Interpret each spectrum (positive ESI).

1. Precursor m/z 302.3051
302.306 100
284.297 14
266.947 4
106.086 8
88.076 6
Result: Ion C18H40NO2+, likely [M+H]+ of C18H39NO2; structure open. RT = 351 s.
Chance of each structure for C18H39NO2 [M+H]+: 2,2'-(Tetradecylimino)diethanol, CCCCCCCCCCCCCCN(CCO)CCO (0.39); none of these (0.61)
Peak formulas, by exact mass: m/z 88.076 C4H10NO+; m/z 106.086 C4H12NO2+; m/z 284.297 C18H38NO+ (loss of H2O); m/z 302.306 precursor

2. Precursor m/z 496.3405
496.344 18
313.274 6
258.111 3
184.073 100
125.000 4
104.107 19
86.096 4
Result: Fragments are those of a lysophosphatidylcholine. Mass fits LPC 16:0, C24H50NO7P, as [M+H]+. RT = 386 s.
Peak formulas, by exact mass: m/z 104.107 C5H14NO+; m/z 125.000 C2H6O4P+; m/z 184.073 C5H15NO4P+; m/z 313.274 C19H37O3+; m/z 496.344 precursor

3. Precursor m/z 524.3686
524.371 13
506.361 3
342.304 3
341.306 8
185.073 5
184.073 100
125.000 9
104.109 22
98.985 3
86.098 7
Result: LPC 18:0, C26H54NO7P, [M+H]+; lysophosphatidylcholine by its class-specific fragments. RT = 423 s.
Peak formulas, by exact mass: m/z 125.000 C2H6O4P+; m/z 184.073 C5H15NO4P+; m/z 341.306 C21H41O3+; m/z 524.371 precursor

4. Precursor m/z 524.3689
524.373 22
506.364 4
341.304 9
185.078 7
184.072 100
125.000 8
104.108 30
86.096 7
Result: Fragments are those of a lysophosphatidylcholine. Mass fits LPC 18:0, C26H54NO7P, as [M+H]+. RT = 425 s.
Peak formulas, by exact mass: m/z 86.096 C5H12N+; m/z 104.108 C5H14NO+; m/z 125.000 C2H6O4P+; m/z 184.072 C5H15NO4P+; m/z 341.304 C21H41O3+; m/z 506.364 C26H53NO6P+ (loss of H2O); m/z 524.373 precursor

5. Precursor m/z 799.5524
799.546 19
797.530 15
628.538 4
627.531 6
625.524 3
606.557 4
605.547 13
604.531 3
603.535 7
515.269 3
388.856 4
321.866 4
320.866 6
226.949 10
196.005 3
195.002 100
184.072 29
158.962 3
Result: Ion C42H81NaO10P+, likely [M+Na]+ of C42H81O10P; structure open. Likely class: Glycerophospholipids. RT = 522 s.
Peak formulas, by exact mass: m/z 195.002 C3H9NaO6P+; m/z 799.546 precursor

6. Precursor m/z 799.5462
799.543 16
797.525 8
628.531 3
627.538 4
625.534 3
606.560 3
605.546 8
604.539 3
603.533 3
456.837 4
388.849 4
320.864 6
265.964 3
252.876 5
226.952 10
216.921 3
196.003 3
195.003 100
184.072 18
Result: Ion C42H81NaO10P+, likely [M+Na]+ of C42H81O10P; structure open. Likely class: Glycerophospholipids. RT = 548 s.
Peak formulas, by exact mass: m/z 184.072 C9H12O4+•; m/z 195.003 C3H9NaO6P+; m/z 799.543 precursor

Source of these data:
Mass spectrometer: impact
Sample: a blank or control run
This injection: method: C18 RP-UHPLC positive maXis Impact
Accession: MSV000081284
